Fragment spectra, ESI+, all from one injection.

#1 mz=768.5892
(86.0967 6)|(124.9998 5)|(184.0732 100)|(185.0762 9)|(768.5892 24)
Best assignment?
ether phosphatidylcholine; PC O-36:4; C44H82NO7P; [M+H]+. Eluted at 1030 s.
Fragment ions: 86.0967: C5H12N+; 124.9998: C2H6O4P+; 768.5892: C44H83NO7P+ precursor

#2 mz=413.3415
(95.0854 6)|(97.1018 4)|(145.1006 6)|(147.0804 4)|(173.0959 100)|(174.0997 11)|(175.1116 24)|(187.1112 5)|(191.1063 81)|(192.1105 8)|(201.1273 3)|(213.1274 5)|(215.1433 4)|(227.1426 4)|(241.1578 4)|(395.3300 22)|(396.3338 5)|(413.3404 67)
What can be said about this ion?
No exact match. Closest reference: Ergosterol peroxide, CC(C)C(C)C=CC(C)C1CCC2C1(C)CCC1C23C=CC2(CC(O)CCC12C)OO3 ([M+H-H2O]+ 411.3258), shifted by +2.0157 (+H2). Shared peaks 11, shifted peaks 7. That gives C28H45O2+. Likely change: two more hydrogens (a reduced form). The formula is firmer than the structure. Eluted at 1035 s.
Fragment ions: 95.0854: C7H11+; 145.1006: C11H13+; 147.0804: C10H11O+; 173.0959: C12H13O+; 175.1116: C12H15O+; 187.1112: C13H15O+; 191.1063: C12H15O2+; 201.1273: C14H17O+; 213.1274: C15H17O+; 215.1433: C15H19O+; 227.1426: C16H19O+; 241.1578: C17H21O+; 395.3300: C28H43O+ (loss of H2O); 413.3404: C28H45O2+ precursor

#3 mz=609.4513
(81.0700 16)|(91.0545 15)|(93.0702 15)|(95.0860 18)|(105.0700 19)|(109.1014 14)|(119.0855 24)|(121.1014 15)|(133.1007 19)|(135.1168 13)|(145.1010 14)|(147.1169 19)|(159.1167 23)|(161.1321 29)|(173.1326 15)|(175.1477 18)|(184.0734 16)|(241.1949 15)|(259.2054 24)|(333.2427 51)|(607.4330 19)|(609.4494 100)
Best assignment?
Formula C39H60O5 ([M+H]+), rings plus double bonds: 10. No structure assigned. Eluted at 1031 s.
Fragment ions: 81.0700: C6H9+; 91.0545: C7H7+; 93.0702: C7H9+; 95.0860: C7H11+; 105.0700: C8H9+; 109.1014: C8H13+; 119.0855: C9H11+; 121.1014: C9H13+; 133.1007: C10H13+; 135.1168: C10H15+; 145.1010: C11H13+; 147.1169: C11H15+; 159.1167: C12H15+; 161.1321: C12H17+; 173.1326: C13H17+; 175.1477: C13H19+; 241.1949: C18H25+; 259.2054: C18H27O+; 333.2427: C21H33O3+; 609.4494: C39H61O5+ precursor

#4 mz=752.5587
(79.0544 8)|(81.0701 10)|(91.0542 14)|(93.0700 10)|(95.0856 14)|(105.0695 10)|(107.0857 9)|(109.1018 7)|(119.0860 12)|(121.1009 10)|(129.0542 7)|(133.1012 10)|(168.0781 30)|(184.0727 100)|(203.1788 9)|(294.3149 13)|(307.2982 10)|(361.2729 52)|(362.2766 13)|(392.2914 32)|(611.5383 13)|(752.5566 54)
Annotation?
Ion formula C43H79NO7P+; adduct and structure open. Likely class: Glycerophospholipids. Eluted at 1033 s.
Fragment ions: 79.0544: C6H7+; 81.0701: C6H9+; 91.0542: C7H7+; 93.0700: C7H9+; 95.0856: C7H11+; 105.0695: C8H9+; 107.0857: C8H11+; 109.1018: C8H13+; 119.0860: C9H11+; 121.1009: C9H13+; 129.0542: C6H9O3+; 133.1012: C10H13+; 168.0781: C5H15NO3P+; 203.1788: C15H23+; 294.3149: C20H40N+; 307.2982: C21H39O+; 361.2729: C23H37O3+; 392.2914: C20H43NO4P+; 611.5383: C41H71O3+; 752.5566: C43H79NO7P+ precursor

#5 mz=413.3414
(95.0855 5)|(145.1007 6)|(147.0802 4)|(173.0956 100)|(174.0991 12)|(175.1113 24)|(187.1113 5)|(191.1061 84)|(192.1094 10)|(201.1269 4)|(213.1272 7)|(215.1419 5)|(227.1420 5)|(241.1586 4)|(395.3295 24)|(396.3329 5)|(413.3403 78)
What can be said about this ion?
C28H45O2+; most likely C28H44O2 as [M+H]+. No structure assigned. Eluted at 1043 s.
Fragment ions: 95.0855: C7H11+; 145.1007: C11H13+; 147.0802: C10H11O+; 173.0956: C12H13O+; 175.1113: C12H15O+; 187.1113: C13H15O+; 191.1061: C12H15O2+; 213.1272: C15H17O+; 241.1586: C17H21O+; 395.3295: C28H43O+ (loss of H2O); 413.3403: C28H45O2+ precursor
Chance of each structure for C28H44O2 [M+H]+: 0.20 CC(C)C(C)CCC(C)C1CCC2C3=C(CCC21C)C1(C)CCC(O)CC1=CC3=O (in silico); 0.80 something else

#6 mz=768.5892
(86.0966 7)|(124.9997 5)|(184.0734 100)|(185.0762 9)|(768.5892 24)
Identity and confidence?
ether phosphatidylcholine; PC O-36:4; C44H82NO7P; [M+H]+. Eluted at 1031 s.
Fragment ions: 86.0966: C5H12N+; 124.9997: C2H6O4P+; 768.5892: C44H83NO7P+ precursor

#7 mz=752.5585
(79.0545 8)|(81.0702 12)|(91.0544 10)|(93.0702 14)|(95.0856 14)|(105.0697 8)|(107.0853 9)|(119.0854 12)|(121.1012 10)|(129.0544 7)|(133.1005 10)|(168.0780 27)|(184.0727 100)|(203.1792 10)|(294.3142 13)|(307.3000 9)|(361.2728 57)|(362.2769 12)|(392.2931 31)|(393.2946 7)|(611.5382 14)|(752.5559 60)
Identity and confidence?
Ion formula C43H79NO7P+; adduct and structure open. Eluted at 1039 s.
Fragment ions: 79.0545: C6H7+; 81.0702: C6H9+; 91.0544: C7H7+; 93.0702: C7H9+; 95.0856: C7H11+; 105.0697: C8H9+; 107.0853: C8H11+; 119.0854: C9H11+; 121.1012: C9H13+; 129.0544: C6H9O3+; 133.1005: C10H13+; 168.0780: C5H15NO3P+; 203.1792: C15H23+; 307.3000: C21H39O+; 361.2728: C23H37O3+; 392.2931: C20H43NO4P+; 611.5382: C41H71O3+; 752.5559: C43H79NO7P+ precursor

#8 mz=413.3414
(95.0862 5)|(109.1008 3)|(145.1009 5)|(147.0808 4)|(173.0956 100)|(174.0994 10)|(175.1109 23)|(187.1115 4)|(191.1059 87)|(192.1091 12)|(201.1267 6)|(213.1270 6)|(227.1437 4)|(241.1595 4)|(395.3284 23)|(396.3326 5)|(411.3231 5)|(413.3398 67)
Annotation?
C28H45O2+; most likely C28H44O2 as [M+H]+. No structure assigned. Eluted at 1034 s.
Fragment ions: 95.0862: C7H11+; 145.1009: C11H13+; 147.0808: C10H11O+; 173.0956: C12H13O+; 175.1109: C12H15O+; 191.1059: C12H15O2+; 201.1267: C14H17O+; 213.1270: C15H17O+; 227.1437: C16H19O+; 241.1595: C17H21O+; 413.3398: C28H45O2+ precursor
Chance of each structure for C28H44O2 [M+H]+: 0.20 CC(C)C(C)CCC(C)C1CCC2C3=C(CCC21C)C1(C)CCC(O)CC1=CC3=O (in silico); 0.80 something else

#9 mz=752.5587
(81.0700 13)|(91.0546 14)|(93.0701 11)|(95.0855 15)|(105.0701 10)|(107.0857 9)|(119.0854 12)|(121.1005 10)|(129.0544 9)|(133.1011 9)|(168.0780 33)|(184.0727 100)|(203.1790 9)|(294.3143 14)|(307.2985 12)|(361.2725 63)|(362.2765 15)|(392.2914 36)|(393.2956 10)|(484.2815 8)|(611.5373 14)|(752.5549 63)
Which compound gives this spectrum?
Ion formula C43H79NO7P+; adduct and structure open. Eluted at 1038 s.
Fragment ions: 81.0700: C6H9+; 91.0546: C7H7+; 93.0701: C7H9+; 95.0855: C7H11+; 105.0701: C8H9+; 107.0857: C8H11+; 119.0854: C9H11+; 121.1005: C9H13+; 129.0544: C6H9O3+; 133.1011: C10H13+; 168.0780: C5H15NO3P+; 203.1790: C15H23+; 307.2985: C21H39O+; 361.2725: C23H37O3+; 392.2914: C20H43NO4P+; 484.2815: C25H43NO6P+; 611.5373: C41H71O3+; 752.5549: C43H79NO7P+ precursor

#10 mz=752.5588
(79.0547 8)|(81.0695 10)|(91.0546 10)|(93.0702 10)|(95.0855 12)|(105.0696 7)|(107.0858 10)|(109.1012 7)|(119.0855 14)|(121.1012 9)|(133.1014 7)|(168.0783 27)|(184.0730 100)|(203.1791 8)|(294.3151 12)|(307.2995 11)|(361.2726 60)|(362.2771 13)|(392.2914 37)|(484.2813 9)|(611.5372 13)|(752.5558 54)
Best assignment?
Ion formula C43H79NO7P+; adduct and structure open. Likely class: Glycerophospholipids. Eluted at 1040 s.
Fragment ions: 79.0547: C6H7+; 81.0695: C6H9+; 91.0546: C7H7+; 93.0702: C7H9+; 95.0855: C7H11+; 105.0696: C8H9+; 107.0858: C8H11+; 109.1012: C8H13+; 119.0855: C9H11+; 121.1012: C9H13+; 133.1014: C10H13+; 168.0783: C5H15NO3P+; 203.1791: C15H23+; 294.3151: C20H40N+; 307.2995: C21H39O+; 361.2726: C23H37O3+; 392.2914: C20H43NO4P+; 484.2813: C25H43NO6P+; 611.5372: C41H71O3+; 752.5558: C43H79NO7P+ precursor

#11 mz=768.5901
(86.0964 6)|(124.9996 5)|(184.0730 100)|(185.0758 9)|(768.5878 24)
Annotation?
[M+H]+ of PC O-36:4, C44H82NO7P (rule-based lipid annotation). Eluted at 1043 s.
Fragment ions: 86.0964: C5H12N+; 124.9996: C2H6O4P+; 768.5878: C44H83NO7P+ precursor

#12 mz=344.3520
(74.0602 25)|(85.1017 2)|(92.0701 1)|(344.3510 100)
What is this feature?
C21H46NO2+; most likely C21H45NO2 as [M+H]+. No structure assigned. Eluted at 1034 s.
Fragment ions: 74.0602: C3H8NO+; 85.1017: C6H13+; 92.0701: C3H10NO2+; 344.3510: C21H46NO2+ precursor
Chance of each structure for C21H45NO2 [M+H]+: 0.11 1-amino-3-octadecoxypropan-2-ol, CCCCCCCCCCCCCCCCCCOCC(O)CN; 0.04 2-amino-3-octadecoxypropan-1-ol, CCCCCCCCCCCCCCCCCCOCC(N)CO; 0.85 something else

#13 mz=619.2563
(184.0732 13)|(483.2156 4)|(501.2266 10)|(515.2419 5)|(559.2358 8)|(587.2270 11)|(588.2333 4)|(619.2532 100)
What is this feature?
Unassigned. Eluted at 1021 s.

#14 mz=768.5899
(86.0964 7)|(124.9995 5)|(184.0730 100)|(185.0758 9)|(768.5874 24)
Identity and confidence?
ether phosphatidylcholine; PC O-36:4; C44H82NO7P; [M+H]+. Sum composition; the individual chains are not resolved. Eluted at 1044 s.
Fragment ions: 86.0964: C5H12N+; 124.9995: C2H6O4P+; 768.5874: C44H83NO7P+ precursor

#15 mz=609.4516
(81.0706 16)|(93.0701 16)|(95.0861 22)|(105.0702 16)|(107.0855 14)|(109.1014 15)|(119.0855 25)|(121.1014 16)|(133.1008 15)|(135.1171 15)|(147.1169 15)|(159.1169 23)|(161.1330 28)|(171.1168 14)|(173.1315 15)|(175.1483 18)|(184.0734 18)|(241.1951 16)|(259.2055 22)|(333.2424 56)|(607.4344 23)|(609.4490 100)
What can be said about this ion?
Formula C39H60O5 ([M+H]+), rings plus double bonds: 10. No structure assigned. Eluted at 1030 s.
Fragment ions: 81.0706: C6H9+; 93.0701: C7H9+; 95.0861: C7H11+; 105.0702: C8H9+; 107.0855: C8H11+; 109.1014: C8H13+; 119.0855: C9H11+; 121.1014: C9H13+; 133.1008: C10H13+; 135.1171: C10H15+; 147.1169: C11H15+; 159.1169: C12H15+; 161.1330: C12H17+; 171.1168: C13H15+; 173.1315: C13H17+; 175.1483: C13H19+; 241.1951: C18H25+; 259.2055: C18H27O+; 333.2424: C21H33O3+; 609.4490: C39H61O5+ precursor

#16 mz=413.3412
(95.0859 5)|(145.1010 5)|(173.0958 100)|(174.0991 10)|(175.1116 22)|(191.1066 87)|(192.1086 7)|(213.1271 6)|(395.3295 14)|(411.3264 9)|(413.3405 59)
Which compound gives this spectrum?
C28H45O2+; most likely C28H44O2 as [M+H]+. No structure assigned. Eluted at 1033 s.
Fragment ions: 95.0859: C7H11+; 145.1010: C11H13+; 173.0958: C12H13O+; 175.1116: C12H15O+; 191.1066: C12H15O2+; 213.1271: C15H17O+; 395.3295: C28H43O+ (loss of H2O); 413.3405: C28H45O2+ precursor
Chance of each structure for C28H44O2 [M+H]+: 0.20 CC(C)C(C)CCC(C)C1CCC2C3=C(CCC21C)C1(C)CCC(O)CC1=CC3=O (in silico); 0.80 something else

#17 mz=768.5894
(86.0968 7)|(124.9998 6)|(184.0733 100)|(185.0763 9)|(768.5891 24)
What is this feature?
[M+H]+ of PC O-36:4, C44H82NO7P (rule-based lipid annotation). Only the total of carbons and double bonds is known. Eluted at 1028 s.
Fragment ions: 86.0968: C5H12N+; 124.9998: C2H6O4P+; 768.5891: C44H83NO7P+ precursor

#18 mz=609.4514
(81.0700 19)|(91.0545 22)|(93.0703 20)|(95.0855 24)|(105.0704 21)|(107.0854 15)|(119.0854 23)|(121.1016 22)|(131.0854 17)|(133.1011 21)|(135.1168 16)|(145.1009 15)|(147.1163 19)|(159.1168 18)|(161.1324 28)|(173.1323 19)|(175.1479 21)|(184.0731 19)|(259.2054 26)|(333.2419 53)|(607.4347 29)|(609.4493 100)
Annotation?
C39H61O5+ fits the precursor and fragments; [M+H]+ of C39H60O5. Structure not assigned. Eluted at 1029 s.
Fragment ions: 81.0700: C6H9+; 91.0545: C7H7+; 93.0703: C7H9+; 95.0855: C7H11+; 105.0704: C8H9+; 107.0854: C8H11+; 119.0854: C9H11+; 121.1016: C9H13+; 131.0854: C10H11+; 133.1011: C10H13+; 135.1168: C10H15+; 145.1009: C11H13+; 147.1163: C11H15+; 159.1168: C12H15+; 161.1324: C12H17+; 173.1323: C13H17+; 175.1479: C13H19+; 259.2054: C18H27O+; 333.2419: C21H33O3+; 609.4493: C39H61O5+ precursor

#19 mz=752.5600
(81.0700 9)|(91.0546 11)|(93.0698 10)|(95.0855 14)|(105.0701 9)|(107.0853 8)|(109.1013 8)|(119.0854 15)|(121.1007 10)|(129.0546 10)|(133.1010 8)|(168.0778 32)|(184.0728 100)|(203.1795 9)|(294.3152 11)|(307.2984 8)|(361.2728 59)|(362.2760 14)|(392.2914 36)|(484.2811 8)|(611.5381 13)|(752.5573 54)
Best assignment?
Ion formula C43H79NO7P+; adduct and structure open. Likely class: Glycerophospholipids. Eluted at 1019 s.
Fragment ions: 81.0700: C6H9+; 91.0546: C7H7+; 93.0698: C7H9+; 95.0855: C7H11+; 105.0701: C8H9+; 107.0853: C8H11+; 109.1013: C8H13+; 119.0854: C9H11+; 121.1007: C9H13+; 129.0546: C6H9O3+; 133.1010: C10H13+; 168.0778: C5H15NO3P+; 203.1795: C15H23+; 294.3152: C20H40N+; 307.2984: C21H39O+; 361.2728: C23H37O3+; 392.2914: C20H43NO4P+; 484.2811: C25H43NO6P+; 611.5381: C41H71O3+; 752.5573: C43H79NO7P+ precursor

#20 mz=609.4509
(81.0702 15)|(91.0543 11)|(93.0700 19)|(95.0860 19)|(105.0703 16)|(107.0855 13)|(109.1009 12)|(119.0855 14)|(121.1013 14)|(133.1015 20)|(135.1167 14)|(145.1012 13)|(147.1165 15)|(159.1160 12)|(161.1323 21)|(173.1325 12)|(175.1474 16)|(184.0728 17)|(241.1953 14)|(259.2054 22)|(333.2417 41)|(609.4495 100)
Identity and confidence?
C39H61O5+ fits the precursor and fragments; [M+H]+ of C39H60O5. Structure not assigned. Eluted at 1038 s.
Fragment ions: 81.0702: C6H9+; 91.0543: C7H7+; 93.0700: C7H9+; 95.0860: C7H11+; 105.0703: C8H9+; 107.0855: C8H11+; 109.1009: C8H13+; 119.0855: C9H11+; 121.1013: C9H13+; 133.1015: C10H13+; 135.1167: C10H15+; 145.1012: C11H13+; 147.1165: C11H15+; 159.1160: C12H15+; 161.1323: C12H17+; 173.1325: C13H17+; 175.1474: C13H19+; 241.1953: C18H25+; 259.2054: C18H27O+; 333.2417: C21H33O3+; 609.4495: C39H61O5+ precursor

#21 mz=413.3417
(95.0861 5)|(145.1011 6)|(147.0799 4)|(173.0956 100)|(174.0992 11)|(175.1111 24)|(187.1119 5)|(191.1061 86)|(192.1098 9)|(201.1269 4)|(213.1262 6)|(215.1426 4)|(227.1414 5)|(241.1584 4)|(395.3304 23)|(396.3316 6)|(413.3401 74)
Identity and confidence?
C28H45O2+; most likely C28H44O2 as [M+H]+. No structure assigned. Likely class: Steroids and steroid derivatives. Eluted at 1044 s.
Fragment ions: 95.0861: C7H11+; 145.1011: C11H13+; 173.0956: C12H13O+; 175.1111: C12H15O+; 187.1119: C13H15O+; 191.1061: C12H15O2+; 395.3304: C28H43O+ (loss of H2O); 413.3401: C28H45O2+ precursor
Chance of each structure for C28H44O2 [M+H]+: 0.20 CC(C)C(C)CCC(C)C1CCC2C3=C(CCC21C)C1(C)CCC(O)CC1=CC3=O (in silico); 0.80 something else

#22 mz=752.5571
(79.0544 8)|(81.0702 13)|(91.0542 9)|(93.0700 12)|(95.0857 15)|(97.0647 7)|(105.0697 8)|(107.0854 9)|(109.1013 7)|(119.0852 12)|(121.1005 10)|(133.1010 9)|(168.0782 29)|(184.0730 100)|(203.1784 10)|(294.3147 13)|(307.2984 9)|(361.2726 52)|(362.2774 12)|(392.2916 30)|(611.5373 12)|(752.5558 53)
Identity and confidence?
Ion formula C43H79NO7P+; adduct and structure open. Eluted at 1035 s.
Fragment ions: 79.0544: C6H7+; 81.0702: C6H9+; 91.0542: C7H7+; 93.0700: C7H9+; 95.0857: C7H11+; 97.0647: C6H9O+; 105.0697: C8H9+; 107.0854: C8H11+; 109.1013: C8H13+; 119.0852: C9H11+; 121.1005: C9H13+; 133.1010: C10H13+; 168.0782: C5H15NO3P+; 294.3147: C20H40N+; 307.2984: C21H39O+; 361.2726: C23H37O3+; 392.2916: C20H43NO4P+; 611.5373: C41H71O3+; 752.5558: C43H79NO7P+ precursor

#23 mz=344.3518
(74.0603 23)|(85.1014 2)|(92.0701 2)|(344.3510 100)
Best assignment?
C21H46NO2+; most likely C21H45NO2 as [M+H]+. No structure assigned. Eluted at 1032 s.
Fragment ions: 74.0603: C3H8NO+; 85.1014: C6H13+; 92.0701: C3H10NO2+; 344.3510: C21H46NO2+ precursor
Chance of each structure for C21H45NO2 [M+H]+: 0.11 1-amino-3-octadecoxypropan-2-ol, CCCCCCCCCCCCCCCCCCOCC(O)CN; 0.04 2-amino-3-octadecoxypropan-1-ol, CCCCCCCCCCCCCCCCCCOCC(N)CO; 0.85 something else

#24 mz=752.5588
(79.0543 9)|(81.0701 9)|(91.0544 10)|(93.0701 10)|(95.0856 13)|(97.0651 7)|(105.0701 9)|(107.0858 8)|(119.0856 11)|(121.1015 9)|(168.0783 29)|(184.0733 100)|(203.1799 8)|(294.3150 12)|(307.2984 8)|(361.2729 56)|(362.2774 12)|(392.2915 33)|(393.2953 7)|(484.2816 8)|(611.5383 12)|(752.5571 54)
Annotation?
Ion formula C43H79NO7P+; adduct and structure open. Eluted at 1017 s.
Fragment ions: 79.0543: C6H7+; 81.0701: C6H9+; 91.0544: C7H7+; 93.0701: C7H9+; 95.0856: C7H11+; 97.0651: C6H9O+; 105.0701: C8H9+; 107.0858: C8H11+; 119.0856: C9H11+; 121.1015: C9H13+; 168.0783: C5H15NO3P+; 203.1799: C15H23+; 294.3150: C20H40N+; 307.2984: C21H39O+; 361.2729: C23H37O3+; 392.2915: C20H43NO4P+; 484.2816: C25H43NO6P+; 611.5383: C41H71O3+; 752.5571: C43H79NO7P+ precursor

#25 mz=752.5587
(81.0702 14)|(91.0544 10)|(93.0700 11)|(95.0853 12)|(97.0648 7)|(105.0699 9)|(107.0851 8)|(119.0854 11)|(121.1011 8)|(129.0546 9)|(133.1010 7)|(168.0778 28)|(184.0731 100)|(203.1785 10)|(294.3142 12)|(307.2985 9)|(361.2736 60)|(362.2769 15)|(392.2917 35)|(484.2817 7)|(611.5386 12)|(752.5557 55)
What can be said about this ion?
Ion formula C43H79NO7P+; adduct and structure open. Eluted at 1021 s.
Fragment ions: 81.0702: C6H9+; 91.0544: C7H7+; 93.0700: C7H9+; 95.0853: C7H11+; 97.0648: C6H9O+; 105.0699: C8H9+; 107.0851: C8H11+; 119.0854: C9H11+; 121.1011: C9H13+; 129.0546: C6H9O3+; 133.1010: C10H13+; 168.0778: C5H15NO3P+; 203.1785: C15H23+; 307.2985: C21H39O+; 361.2736: C23H37O3+; 392.2917: C20H43NO4P+; 484.2817: C25H43NO6P+; 611.5386: C41H71O3+; 752.5557: C43H79NO7P+ precursor

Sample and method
Source: Orbicella faveolata
MS platform: impact II
Preparation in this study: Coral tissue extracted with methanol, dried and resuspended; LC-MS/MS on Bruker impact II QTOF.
Material: coral tissue extract
Health: healthy (SCTLD absent)
Setting: Looe
Time: Winter
Study: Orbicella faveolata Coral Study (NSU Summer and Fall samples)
